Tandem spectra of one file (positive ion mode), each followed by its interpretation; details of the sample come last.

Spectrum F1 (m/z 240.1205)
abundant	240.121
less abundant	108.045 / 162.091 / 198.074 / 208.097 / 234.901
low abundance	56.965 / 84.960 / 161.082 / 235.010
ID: Likely formula C10H19NO4 ([M+Na]+, ion C10H19NNaO4+). Class: Carboxylic acids and derivatives. Another ion of the same compound would help confirm this. (p = 0.93). Eluted at 4.6 min.
Peak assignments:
  m/z 240.121 C10H19NNaO4+ precursor
  m/z 198.074 C7H13NNaO4+ (C3H6 lost)
  m/z 162.091 C10H12NO+ (H7NaO3 lost)
  m/z 161.082 C7H13O4+ (C3H6NNa lost)
  m/z 108.045 C6H6NO+

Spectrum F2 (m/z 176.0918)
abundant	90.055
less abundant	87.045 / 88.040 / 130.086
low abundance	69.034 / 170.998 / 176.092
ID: Ion formula C7H14NO4+; adduct and structure open. Class: Carboxylic acids and derivatives. May be an in-source fragment. (p = 1.00). Eluted at 4.6 min.
Peak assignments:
  m/z 176.092 C7H14NO4+ precursor
  m/z 130.086 C6H12NO2+ (CH2O2 lost)
  m/z 90.055 C3H8NO2+ (C4H6O2 lost)
  m/z 88.040 C3H6NO2+ (C4H8O2 lost)
  m/z 87.045 C4H7O2+ (C3H7NO2 lost)
  m/z 69.034 C4H5O+

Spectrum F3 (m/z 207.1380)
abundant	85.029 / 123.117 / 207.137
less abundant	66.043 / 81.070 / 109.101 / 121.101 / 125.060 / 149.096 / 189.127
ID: Ion formula C13H19O2+; adduct and structure open. (p = 1.00). Eluted at 4.6 min.
Peak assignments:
  m/z 207.137 C13H19O2+ precursor
  m/z 189.127 C13H17O+ (H2O lost)
  m/z 149.096 C10H13O+ (C3H6O lost)
  m/z 125.060 C7H9O2+ (C6H10 lost)
  m/z 123.117 C9H15+ (C4H4O2 lost)
  m/z 121.101 C9H13+ (C4H6O2 lost)
  m/z 109.101 C8H13+ (C5H6O2 lost)
  m/z 85.029 C4H5O2+
  m/z 81.070 C6H9+

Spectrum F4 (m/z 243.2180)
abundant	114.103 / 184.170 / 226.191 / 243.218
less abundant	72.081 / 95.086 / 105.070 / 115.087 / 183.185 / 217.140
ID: Likely formula C12H26N4O ([M+H]+, ion C12H27N4O+). (p = 0.97). Eluted at 4.6 min.
Peak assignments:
  m/z 243.218 C12H27N4O+ precursor
  m/z 226.191 C12H24N3O+ (NH3 lost)
  m/z 184.170 C11H22NO+ (CH5N3 lost)
  m/z 183.185 C11H23N2+ (CH4N2O lost)
  m/z 115.087 C5H11N2O+
  m/z 114.103 C5H12N3+
  m/z 105.070 C8H9+
  m/z 95.086 C7H11+
  m/z 72.081 C4H10N+

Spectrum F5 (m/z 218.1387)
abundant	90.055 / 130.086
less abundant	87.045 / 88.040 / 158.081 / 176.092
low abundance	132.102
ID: Ion formula C10H20NO4+; adduct and structure open. Class: Carboxylic acids and derivatives. (p = 1.00). Eluted at 4.6 min.
Peak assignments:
  m/z 176.092 C7H14NO4+ (C3H6 lost)
  m/z 158.081 C7H12NO3+ (C3H8O lost)
  m/z 132.102 C6H14NO2+ (C4H6O2 lost)
  m/z 130.086 C6H12NO2+ (C4H8O2 lost)
  m/z 90.055 C3H8NO2+
  m/z 88.040 C3H6NO2+
  m/z 87.045 C4H7O2+

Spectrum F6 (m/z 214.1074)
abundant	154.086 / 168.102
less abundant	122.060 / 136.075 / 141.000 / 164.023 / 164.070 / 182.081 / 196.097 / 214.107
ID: Likely formula C10H15NO4 ([M+H]+, ion C10H16NO4+). (p = 0.97). Eluted at 4.7 min.
Peak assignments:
  m/z 214.107 C10H16NO4+ precursor
  m/z 196.097 C10H14NO3+ (H2O lost)
  m/z 182.081 C9H12NO3+ (CH4O lost)
  m/z 168.102 C9H14NO2+ (CH2O2 lost)
  m/z 164.070 C9H10NO2+ (CH6O2 lost)
  m/z 154.086 C8H12NO2+ (C2H4O2 lost)
  m/z 136.075 C8H10NO+ (C2H6O3 lost)
  m/z 122.060 C7H8NO+ (C3H8O3 lost)

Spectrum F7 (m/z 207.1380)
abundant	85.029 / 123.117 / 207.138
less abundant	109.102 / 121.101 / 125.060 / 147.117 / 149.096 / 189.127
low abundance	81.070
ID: Ion formula C13H19O2+; adduct and structure open. (p = 0.99). Eluted at 4.7 min.
Peak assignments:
  m/z 207.138 C13H19O2+ precursor
  m/z 189.127 C13H17O+ (H2O lost)
  m/z 149.096 C10H13O+ (C3H6O lost)
  m/z 147.117 C11H15+ (C2H4O2 lost)
  m/z 125.060 C7H9O2+ (C6H10 lost)
  m/z 123.117 C9H15+ (C4H4O2 lost)
  m/z 121.101 C9H13+ (C4H6O2 lost)
  m/z 109.102 C8H13+ (C5H6O2 lost)
  m/z 85.029 C4H5O2+
  m/z 81.070 C6H9+

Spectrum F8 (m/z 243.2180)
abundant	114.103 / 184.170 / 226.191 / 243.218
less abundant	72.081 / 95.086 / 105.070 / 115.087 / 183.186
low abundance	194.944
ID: Likely formula C12H26N4O ([M+H]+, ion C12H27N4O+). (p = 0.99). Eluted at 4.7 min.
Peak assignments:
  m/z 243.218 C12H27N4O+ precursor
  m/z 226.191 C12H24N3O+ (NH3 lost)
  m/z 184.170 C11H22NO+ (CH5N3 lost)
  m/z 183.186 C11H23N2+ (CH4N2O lost)
  m/z 115.087 C5H11N2O+
  m/z 114.103 C5H12N3+
  m/z 105.070 C8H9+
  m/z 95.086 C7H11+
  m/z 72.081 C4H10N+

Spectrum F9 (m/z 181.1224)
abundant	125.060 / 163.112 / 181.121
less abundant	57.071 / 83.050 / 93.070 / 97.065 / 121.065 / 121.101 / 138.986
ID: Likely formula C11H16O2 ([M+H]+, ion C11H17O2+). (p = 0.91). Eluted at 4.7 min.
Peak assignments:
  m/z 181.121 C11H17O2+ precursor
  m/z 163.112 C11H15O+ (H2O lost)
  m/z 125.060 C7H9O2+ (C4H8 lost)
  m/z 121.101 C9H13+ (C2H4O2 lost)
  m/z 121.065 C8H9O+ (C3H8O lost)
  m/z 97.065 C6H9O+ (C5H8O lost)
  m/z 93.070 C7H9+ (C4H8O2 lost)
  m/z 83.050 C5H7O+ (C6H10O lost)
  m/z 57.071 C4H9+
Ranked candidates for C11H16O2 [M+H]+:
  3-methyl-1-(7-oxabicyclo[2.2.1]heptan-2-yl)but-2-en-1-one, CC(C)=CC(=O)C1CC2CCC1O2: 0.10
  2,2-dimethyl-5,6,7,8-tetrahydro-3H-chromen-4-one, CC1(C)CC(=O)C2=C(CCCC2)O1: 0.06
  CC(C)=CC(=O)CC1CCCC1=O (in silico): 0.03
  other: 0.81

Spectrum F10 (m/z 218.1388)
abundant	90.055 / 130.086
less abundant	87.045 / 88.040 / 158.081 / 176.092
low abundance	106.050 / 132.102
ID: Ion formula C10H20NO4+; adduct and structure open. Class: Carboxylic acids and derivatives. (p = 1.00). Eluted at 4.7 min.
Peak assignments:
  m/z 176.092 C7H14NO4+ (C3H6 lost)
  m/z 158.081 C7H12NO3+ (C3H8O lost)
  m/z 132.102 C6H14NO2+ (C4H6O2 lost)
  m/z 130.086 C6H12NO2+ (C4H8O2 lost)
  m/z 106.050 C3H8NO3+
  m/z 90.055 C3H8NO2+
  m/z 88.040 C3H6NO2+
  m/z 87.045 C4H7O2+

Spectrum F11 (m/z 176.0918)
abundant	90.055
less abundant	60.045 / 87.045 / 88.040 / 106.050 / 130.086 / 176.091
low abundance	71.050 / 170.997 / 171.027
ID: Ion formula C7H14NO4+; adduct and structure open. Class: Carboxylic acids and derivatives. May be an in-source fragment. (p = 1.00). Eluted at 4.8 min.
Peak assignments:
  m/z 176.091 C7H14NO4+ precursor
  m/z 130.086 C6H12NO2+ (CH2O2 lost)
  m/z 106.050 C3H8NO3+ (C4H6O lost)
  m/z 90.055 C3H8NO2+ (C4H6O2 lost)
  m/z 88.040 C3H6NO2+ (C4H8O2 lost)
  m/z 87.045 C4H7O2+ (C3H7NO2 lost)
  m/z 71.050 C4H7O+
  m/z 60.045 C2H6NO+

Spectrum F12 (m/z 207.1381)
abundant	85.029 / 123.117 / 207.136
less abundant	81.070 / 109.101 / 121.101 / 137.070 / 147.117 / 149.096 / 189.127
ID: Ion formula C13H19O2+; adduct and structure open. (p = 0.99). Eluted at 4.8 min.
Peak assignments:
  m/z 189.127 C13H17O+ (H2O lost)
  m/z 149.096 C10H13O+ (C3H6O lost)
  m/z 147.117 C11H15+ (C2H4O2 lost)
  m/z 123.117 C9H15+ (C4H4O2 lost)
  m/z 121.101 C9H13+ (C4H6O2 lost)
  m/z 109.101 C8H13+ (C5H6O2 lost)
  m/z 85.029 C4H5O2+
  m/z 81.070 C6H9+

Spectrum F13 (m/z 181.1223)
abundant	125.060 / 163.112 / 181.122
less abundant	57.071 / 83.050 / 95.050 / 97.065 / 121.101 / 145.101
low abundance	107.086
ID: Likely formula C11H16O2 ([M+H]+, ion C11H17O2+). (p = 0.94). Eluted at 4.8 min.
Peak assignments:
  m/z 181.122 C11H17O2+ precursor
  m/z 163.112 C11H15O+ (H2O lost)
  m/z 145.101 C11H13+ (2 H2O lost)
  m/z 125.060 C7H9O2+ (C4H8 lost)
  m/z 121.101 C9H13+ (C2H4O2 lost)
  m/z 107.086 C8H11+ (C3H6O2 lost)
  m/z 97.065 C6H9O+ (C5H8O lost)
  m/z 95.050 C6H7O+ (C5H10O lost)
  m/z 83.050 C5H7O+ (C6H10O lost)
  m/z 57.071 C4H9+
Ranked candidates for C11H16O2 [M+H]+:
  3-methyl-1-(7-oxabicyclo[2.2.1]heptan-2-yl)but-2-en-1-one, CC(C)=CC(=O)C1CC2CCC1O2: 0.10
  2,2-dimethyl-5,6,7,8-tetrahydro-3H-chromen-4-one, CC1(C)CC(=O)C2=C(CCCC2)O1: 0.06
  CC(C)=CC(=O)CC1CCCC1=O (in silico): 0.03
  other: 0.81

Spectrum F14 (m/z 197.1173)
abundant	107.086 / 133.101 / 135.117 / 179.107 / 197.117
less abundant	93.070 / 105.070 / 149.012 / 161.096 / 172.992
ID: [M+H]+ of Loliolide (C11H16O3); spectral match. C1C(O)CC2(C)OC(=O)C=C2C1(C)C. Belongs to Benzofurans. Eluted at 4.8 min.
Peak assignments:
  m/z 197.117 C11H17O3+ precursor
  m/z 179.107 C11H15O2+ (H2O lost)
  m/z 161.096 C11H13O+ (2 H2O lost)
  m/z 135.117 C10H15+ (CH2O3 lost)
  m/z 133.101 C10H13+ (CH2O2 + H2O lost)
  m/z 107.086 C8H11+ (C3H6O3 lost)
  m/z 105.070 C8H9+ (C3H8O3 lost)
  m/z 93.070 C7H9+

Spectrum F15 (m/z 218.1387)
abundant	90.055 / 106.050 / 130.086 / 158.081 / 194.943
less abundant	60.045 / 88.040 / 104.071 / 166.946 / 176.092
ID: Ion formula C10H20NO4+; adduct and structure open. (p = 1.00). Eluted at 4.8 min.
Peak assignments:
  m/z 176.092 C7H14NO4+ (C3H6 lost)
  m/z 158.081 C7H12NO3+ (C3H8O lost)
  m/z 130.086 C6H12NO2+ (C4H8O2 lost)
  m/z 106.050 C3H8NO3+
  m/z 104.071 C4H10NO2+
  m/z 90.055 C3H8NO2+
  m/z 88.040 C3H6NO2+
  m/z 60.045 C2H6NO+

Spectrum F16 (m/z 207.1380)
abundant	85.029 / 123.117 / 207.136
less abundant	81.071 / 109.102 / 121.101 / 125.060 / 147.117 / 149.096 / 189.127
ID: Ion formula C13H19O2+; adduct and structure open. (p = 0.99). Eluted at 4.9 min.
Peak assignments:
  m/z 189.127 C13H17O+ (H2O lost)
  m/z 149.096 C10H13O+ (C3H6O lost)
  m/z 147.117 C11H15+ (C2H4O2 lost)
  m/z 125.060 C7H9O2+ (C6H10 lost)
  m/z 123.117 C9H15+ (C4H4O2 lost)
  m/z 121.101 C9H13+ (C4H6O2 lost)
  m/z 109.102 C8H13+ (C5H6O2 lost)
  m/z 85.029 C4H5O2+
  m/z 81.071 C6H9+

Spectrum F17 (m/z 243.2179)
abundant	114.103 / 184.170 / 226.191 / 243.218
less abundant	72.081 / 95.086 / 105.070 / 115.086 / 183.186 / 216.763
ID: Likely formula C12H26N4O ([M+H]+, ion C12H27N4O+). (p = 0.99). Eluted at 4.9 min.
Peak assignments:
  m/z 243.218 C12H27N4O+ precursor
  m/z 226.191 C12H24N3O+ (NH3 lost)
  m/z 184.170 C11H22NO+ (CH5N3 lost)
  m/z 183.186 C11H23N2+ (CH4N2O lost)
  m/z 115.086 C5H11N2O+
  m/z 114.103 C5H12N3+
  m/z 105.070 C8H9+
  m/z 95.086 C7H11+
  m/z 72.081 C4H10N+

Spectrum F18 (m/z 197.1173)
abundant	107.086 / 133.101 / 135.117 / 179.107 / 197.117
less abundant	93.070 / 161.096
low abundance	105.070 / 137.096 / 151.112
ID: Putatively Loliolide (C11H16O3, [M+H]+): C12=CC(=O)OC1(C)CC(O)CC2(C)C. Eluted at 4.9 min.
Peak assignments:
  m/z 197.117 C11H17O3+ precursor
  m/z 179.107 C11H15O2+ (H2O lost)
  m/z 161.096 C11H13O+ (2 H2O lost)
  m/z 151.112 C10H15O+ (CH2O2 lost)
  m/z 137.096 C9H13O+ (C2H4O2 lost)
  m/z 135.117 C10H15+ (CH2O3 lost)
  m/z 133.101 C10H13+ (CH2O2 + H2O lost)
  m/z 107.086 C8H11+ (C3H6O3 lost)
  m/z 105.070 C8H9+ (C3H8O3 lost)
  m/z 93.070 C7H9+

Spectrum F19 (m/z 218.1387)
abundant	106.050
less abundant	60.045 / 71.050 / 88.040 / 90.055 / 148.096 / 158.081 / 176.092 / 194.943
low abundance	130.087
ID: Ion formula C10H20NO4+; adduct and structure open. Class: Carboxylic acids and derivatives. (p = 1.00). Eluted at 5.0 min.
Peak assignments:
  m/z 176.092 C7H14NO4+ (C3H6 lost)
  m/z 158.081 C7H12NO3+ (C3H8O lost)
  m/z 148.096 C6H14NO3+ (C4H6O lost)
  m/z 130.087 C6H12NO2+ (C4H8O2 lost)
  m/z 106.050 C3H8NO3+
  m/z 90.055 C3H8NO2+
  m/z 88.040 C3H6NO2+
  m/z 71.050 C4H7O+
  m/z 60.045 C2H6NO+

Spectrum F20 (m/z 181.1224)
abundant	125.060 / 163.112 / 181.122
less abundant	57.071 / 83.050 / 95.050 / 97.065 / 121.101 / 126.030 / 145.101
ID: Ion formula C11H17O2+; adduct and structure open. (p = 1.00). Eluted at 5.0 min.
Peak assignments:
  m/z 181.122 C11H17O2+ precursor
  m/z 163.112 C11H15O+ (H2O lost)
  m/z 145.101 C11H13+ (2 H2O lost)
  m/z 125.060 C7H9O2+ (C4H8 lost)
  m/z 121.101 C9H13+ (C2H4O2 lost)
  m/z 97.065 C6H9O+ (C5H8O lost)
  m/z 95.050 C6H7O+ (C5H10O lost)
  m/z 83.050 C5H7O+ (C6H10O lost)
  m/z 57.071 C4H9+

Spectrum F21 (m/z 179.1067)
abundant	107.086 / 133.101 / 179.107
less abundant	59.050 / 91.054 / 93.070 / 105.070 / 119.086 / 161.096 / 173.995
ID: Ion formula C11H15O2+; adduct and structure open. (p = 1.00). Eluted at 5.0 min.
Peak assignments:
  m/z 179.107 C11H15O2+ precursor
  m/z 161.096 C11H13O+ (H2O lost)
  m/z 133.101 C10H13+ (CH2O2 lost)
  m/z 119.086 C9H11+ (C2H4O2 lost)
  m/z 107.086 C8H11+ (C3H4O2 lost)
  m/z 105.070 C8H9+ (C3H6O2 lost)
  m/z 93.070 C7H9+ (C4H6O2 lost)
  m/z 91.054 C7H7+ (C4H8O2 lost)
  m/z 59.050 C3H7O+

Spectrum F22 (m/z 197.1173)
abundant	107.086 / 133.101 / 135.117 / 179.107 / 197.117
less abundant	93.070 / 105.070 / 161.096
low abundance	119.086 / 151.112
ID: Level 2: Loliolide | C11H16O3 | [M+H]+ | CC1(C)CC(O)CC2(C)OC(=O)C=C12. (Organoheterocyclic compounds > Benzofurans). Eluted at 5.0 min.
Peak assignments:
  m/z 197.117 C11H17O3+ precursor
  m/z 179.107 C11H15O2+ (H2O lost)
  m/z 161.096 C11H13O+ (2 H2O lost)
  m/z 151.112 C10H15O+ (CH2O2 lost)
  m/z 135.117 C10H15+ (CH2O3 lost)
  m/z 133.101 C10H13+ (CH2O2 + H2O lost)
  m/z 119.086 C9H11+ (C2H6O3 lost)
  m/z 107.086 C8H11+ (C3H6O3 lost)
  m/z 105.070 C8H9+ (C3H8O3 lost)
  m/z 93.070 C7H9+

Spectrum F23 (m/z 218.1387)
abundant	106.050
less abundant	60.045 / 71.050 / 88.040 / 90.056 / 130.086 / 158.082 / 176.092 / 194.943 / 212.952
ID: Ion formula C10H20NO4+; adduct and structure open. Class: Carboxylic acids and derivatives. (p = 1.00). Eluted at 5.1 min.
Peak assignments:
  m/z 176.092 C7H14NO4+ (C3H6 lost)
  m/z 158.082 C7H12NO3+ (C3H8O lost)
  m/z 130.086 C6H12NO2+ (C4H8O2 lost)
  m/z 106.050 C3H8NO3+
  m/z 90.056 C3H8NO2+
  m/z 88.040 C3H6NO2+
  m/z 71.050 C4H7O+
  m/z 60.045 C2H6NO+

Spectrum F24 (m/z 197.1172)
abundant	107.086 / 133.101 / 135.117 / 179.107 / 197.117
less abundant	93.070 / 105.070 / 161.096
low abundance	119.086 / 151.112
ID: Loliolide, C11H16O3, [M+H]+, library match (level 2). SMILES CC1(C)CC(O)CC2(C)OC(=O)C=C12. Belongs to Benzofurans. Eluted at 5.1 min.
Peak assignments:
  m/z 197.117 C11H17O3+ precursor
  m/z 179.107 C11H15O2+ (H2O lost)
  m/z 161.096 C11H13O+ (2 H2O lost)
  m/z 151.112 C10H15O+ (CH2O2 lost)
  m/z 135.117 C10H15+ (CH2O3 lost)
  m/z 133.101 C10H13+ (CH2O2 + H2O lost)
  m/z 119.086 C9H11+ (C2H6O3 lost)
  m/z 107.086 C8H11+ (C3H6O3 lost)
  m/z 105.070 C8H9+ (C3H8O3 lost)
  m/z 93.070 C7H9+

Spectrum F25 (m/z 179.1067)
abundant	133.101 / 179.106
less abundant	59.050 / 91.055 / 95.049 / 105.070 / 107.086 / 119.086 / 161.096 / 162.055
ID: Ion formula C11H15O2+; adduct and structure open. (p = 1.00). Eluted at 5.2 min.
Peak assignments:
  m/z 179.106 C11H15O2+ precursor
  m/z 161.096 C11H13O+ (H2O lost)
  m/z 133.101 C10H13+ (CH2O2 lost)
  m/z 119.086 C9H11+ (C2H4O2 lost)
  m/z 107.086 C8H11+ (C3H4O2 lost)
  m/z 105.070 C8H9+ (C3H6O2 lost)
  m/z 95.049 C6H7O+ (C5H8O lost)
  m/z 91.055 C7H7+ (C4H8O2 lost)
  m/z 59.050 C3H7O+

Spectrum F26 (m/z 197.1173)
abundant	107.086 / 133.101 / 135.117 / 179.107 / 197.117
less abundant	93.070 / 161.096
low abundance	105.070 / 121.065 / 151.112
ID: [M+H]+, C11H16O3, CC1(C)CC(O)CC2(C)OC(=O)C=C12, Loliolide [level 2]. Eluted at 5.2 min.
Peak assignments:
  m/z 197.117 C11H17O3+ precursor
  m/z 179.107 C11H15O2+ (H2O lost)
  m/z 161.096 C11H13O+ (2 H2O lost)
  m/z 151.112 C10H15O+ (CH2O2 lost)
  m/z 135.117 C10H15+ (CH2O3 lost)
  m/z 133.101 C10H13+ (CH2O2 + H2O lost)
  m/z 121.065 C8H9O+ (C3H8O2 lost)
  m/z 107.086 C8H11+ (C3H6O3 lost)
  m/z 105.070 C8H9+ (C3H8O3 lost)
  m/z 93.070 C7H9+

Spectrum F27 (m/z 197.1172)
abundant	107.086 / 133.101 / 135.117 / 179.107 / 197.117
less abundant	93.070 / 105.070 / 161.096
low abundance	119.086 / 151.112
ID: Putatively Loliolide (C11H16O3, [M+H]+): CC1(C)CC(O)CC2(C)OC(=O)C=C12. Compound class: Benzofurans. Eluted at 5.3 min.
Peak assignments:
  m/z 197.117 C11H17O3+ precursor
  m/z 179.107 C11H15O2+ (H2O lost)
  m/z 161.096 C11H13O+ (2 H2O lost)
  m/z 151.112 C10H15O+ (CH2O2 lost)
  m/z 135.117 C10H15+ (CH2O3 lost)
  m/z 133.101 C10H13+ (CH2O2 + H2O lost)
  m/z 119.086 C9H11+ (C2H6O3 lost)
  m/z 107.086 C8H11+ (C3H6O3 lost)
  m/z 105.070 C8H9+ (C3H8O3 lost)
  m/z 93.070 C7H9+

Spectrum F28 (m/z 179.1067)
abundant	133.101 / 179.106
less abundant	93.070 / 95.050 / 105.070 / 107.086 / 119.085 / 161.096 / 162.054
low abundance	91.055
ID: Ion formula C11H15O2+; adduct and structure open. (p = 1.00). Eluted at 5.4 min.
Peak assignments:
  m/z 179.106 C11H15O2+ precursor
  m/z 161.096 C11H13O+ (H2O lost)
  m/z 133.101 C10H13+ (CH2O2 lost)
  m/z 119.085 C9H11+ (C2H4O2 lost)
  m/z 107.086 C8H11+ (C3H4O2 lost)
  m/z 105.070 C8H9+ (C3H6O2 lost)
  m/z 95.050 C6H7O+ (C5H8O lost)
  m/z 93.070 C7H9+ (C4H6O2 lost)
  m/z 91.055 C7H7+ (C4H8O2 lost)

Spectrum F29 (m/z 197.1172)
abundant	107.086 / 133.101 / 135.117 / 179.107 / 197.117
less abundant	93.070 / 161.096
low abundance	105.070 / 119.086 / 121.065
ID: C11H16O3, seen as [M+H]+. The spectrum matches Loliolide, CC1(C)CC(O)CC2(C)OC(=O)C=C12 (MSI level 2). (Organoheterocyclic compounds > Benzofurans). Eluted at 5.4 min.
Peak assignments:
  m/z 197.117 C11H17O3+ precursor
  m/z 179.107 C11H15O2+ (H2O lost)
  m/z 161.096 C11H13O+ (2 H2O lost)
  m/z 135.117 C10H15+ (CH2O3 lost)
  m/z 133.101 C10H13+ (CH2O2 + H2O lost)
  m/z 121.065 C8H9O+ (C3H8O2 lost)
  m/z 119.086 C9H11+ (C2H6O3 lost)
  m/z 107.086 C8H11+ (C3H6O3 lost)
  m/z 105.070 C8H9+ (C3H8O3 lost)
  m/z 93.070 C7H9+

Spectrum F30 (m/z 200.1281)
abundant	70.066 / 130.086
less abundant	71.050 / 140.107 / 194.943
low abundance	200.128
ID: Ion formula C10H18NO3+; adduct and structure open. Class: Carboxylic acids and derivatives. (p = 0.99). Eluted at 5.5 min.
Peak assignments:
  m/z 200.128 C10H18NO3+ precursor
  m/z 140.107 C8H14NO+ (C2H4O2 lost)
  m/z 130.086 C6H12NO2+ (C4H6O lost)
  m/z 71.050 C4H7O+
  m/z 70.066 C4H8N+

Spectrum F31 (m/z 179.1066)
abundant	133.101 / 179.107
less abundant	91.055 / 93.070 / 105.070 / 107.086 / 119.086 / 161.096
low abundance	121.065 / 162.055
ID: Ion formula C11H15O2+; adduct and structure open. (p = 1.00). Eluted at 5.5 min.
Peak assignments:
  m/z 179.107 C11H15O2+ precursor
  m/z 161.096 C11H13O+ (H2O lost)
  m/z 133.101 C10H13+ (CH2O2 lost)
  m/z 121.065 C8H9O+ (C3H6O lost)
  m/z 119.086 C9H11+ (C2H4O2 lost)
  m/z 107.086 C8H11+ (C3H4O2 lost)
  m/z 105.070 C8H9+ (C3H6O2 lost)
  m/z 93.070 C7H9+ (C4H6O2 lost)
  m/z 91.055 C7H7+ (C4H8O2 lost)

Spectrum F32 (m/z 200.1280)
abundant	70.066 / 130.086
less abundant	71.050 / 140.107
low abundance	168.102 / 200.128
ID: Ion formula C10H18NO3+; adduct and structure open. Class: Carboxylic acids and derivatives. (p = 0.99). Eluted at 5.5 min.
Peak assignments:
  m/z 200.128 C10H18NO3+ precursor
  m/z 168.102 C9H14NO2+ (CH4O lost)
  m/z 140.107 C8H14NO+ (C2H4O2 lost)
  m/z 130.086 C6H12NO2+ (C4H6O lost)
  m/z 71.050 C4H7O+
  m/z 70.066 C4H8N+

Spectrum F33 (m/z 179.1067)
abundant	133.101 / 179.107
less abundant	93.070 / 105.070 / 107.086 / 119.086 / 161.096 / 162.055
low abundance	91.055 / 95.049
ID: Ion formula C11H15O2+; adduct and structure open. (p = 1.00). Eluted at 5.6 min.
Peak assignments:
  m/z 179.107 C11H15O2+ precursor
  m/z 161.096 C11H13O+ (H2O lost)
  m/z 133.101 C10H13+ (CH2O2 lost)
  m/z 119.086 C9H11+ (C2H4O2 lost)
  m/z 107.086 C8H11+ (C3H4O2 lost)
  m/z 105.070 C8H9+ (C3H6O2 lost)
  m/z 95.049 C6H7O+ (C5H8O lost)
  m/z 93.070 C7H9+ (C4H6O2 lost)
  m/z 91.055 C7H7+ (C4H8O2 lost)

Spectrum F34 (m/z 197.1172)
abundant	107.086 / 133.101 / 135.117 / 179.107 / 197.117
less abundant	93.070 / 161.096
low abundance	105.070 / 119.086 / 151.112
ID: Neutral formula C11H16O3 ([M+H]+); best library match Loliolide, SMILES CC1(C)CC(O)CC2(C)OC(=O)C=C12. Belongs to Organoheterocyclic compounds / Benzofurans. Eluted at 5.6 min.
Peak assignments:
  m/z 197.117 C11H17O3+ precursor
  m/z 179.107 C11H15O2+ (H2O lost)
  m/z 161.096 C11H13O+ (2 H2O lost)
  m/z 151.112 C10H15O+ (CH2O2 lost)
  m/z 135.117 C10H15+ (CH2O3 lost)
  m/z 133.101 C10H13+ (CH2O2 + H2O lost)
  m/z 119.086 C9H11+ (C2H6O3 lost)
  m/z 107.086 C8H11+ (C3H6O3 lost)
  m/z 105.070 C8H9+ (C3H8O3 lost)
  m/z 93.070 C7H9+

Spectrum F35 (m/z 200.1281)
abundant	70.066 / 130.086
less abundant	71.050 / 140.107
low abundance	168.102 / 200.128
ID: Ion formula C10H18NO3+; adduct and structure open. (p = 0.99). Eluted at 5.6 min.
Peak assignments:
  m/z 200.128 C10H18NO3+ precursor
  m/z 168.102 C9H14NO2+ (CH4O lost)
  m/z 140.107 C8H14NO+ (C2H4O2 lost)
  m/z 130.086 C6H12NO2+ (C4H6O lost)
  m/z 71.050 C4H7O+
  m/z 70.066 C4H8N+

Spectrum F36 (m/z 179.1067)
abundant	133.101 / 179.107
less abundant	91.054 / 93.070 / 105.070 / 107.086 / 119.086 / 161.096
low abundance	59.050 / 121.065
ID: Ion formula C11H15O2+; adduct and structure open. (p = 1.00). Eluted at 5.7 min.
Peak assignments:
  m/z 179.107 C11H15O2+ precursor
  m/z 161.096 C11H13O+ (H2O lost)
  m/z 133.101 C10H13+ (CH2O2 lost)
  m/z 121.065 C8H9O+ (C3H6O lost)
  m/z 119.086 C9H11+ (C2H4O2 lost)
  m/z 107.086 C8H11+ (C3H4O2 lost)
  m/z 105.070 C8H9+ (C3H6O2 lost)
  m/z 93.070 C7H9+ (C4H6O2 lost)
  m/z 91.054 C7H7+ (C4H8O2 lost)
  m/z 59.050 C3H7O+

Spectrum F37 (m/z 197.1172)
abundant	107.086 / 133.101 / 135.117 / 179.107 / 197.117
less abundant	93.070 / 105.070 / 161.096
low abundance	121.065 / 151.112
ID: [M+H]+, C11H16O3, CC1(C)CC(O)CC2(C)OC(=O)C=C12, Loliolide [level 2]. Belongs to Organoheterocyclic compounds > Benzofurans. Eluted at 5.7 min.
Peak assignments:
  m/z 197.117 C11H17O3+ precursor
  m/z 179.107 C11H15O2+ (H2O lost)
  m/z 161.096 C11H13O+ (2 H2O lost)
  m/z 151.112 C10H15O+ (CH2O2 lost)
  m/z 135.117 C10H15+ (CH2O3 lost)
  m/z 133.101 C10H13+ (CH2O2 + H2O lost)
  m/z 121.065 C8H9O+ (C3H8O2 lost)
  m/z 107.086 C8H11+ (C3H6O3 lost)
  m/z 105.070 C8H9+ (C3H8O3 lost)
  m/z 93.070 C7H9+

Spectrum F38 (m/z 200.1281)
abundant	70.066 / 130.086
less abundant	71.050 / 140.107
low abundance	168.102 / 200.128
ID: Ion formula C10H18NO3+; adduct and structure open. Class: Carboxylic acids and derivatives. (p = 0.99). Eluted at 5.7 min.
Peak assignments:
  m/z 200.128 C10H18NO3+ precursor
  m/z 168.102 C9H14NO2+ (CH4O lost)
  m/z 140.107 C8H14NO+ (C2H4O2 lost)
  m/z 130.086 C6H12NO2+ (C4H6O lost)
  m/z 71.050 C4H7O+
  m/z 70.066 C4H8N+

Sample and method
Species: Rivularia sp.
Mass spectrometer: Q Exactive HF
Material: cyanobacterial biofilm crude extract
Data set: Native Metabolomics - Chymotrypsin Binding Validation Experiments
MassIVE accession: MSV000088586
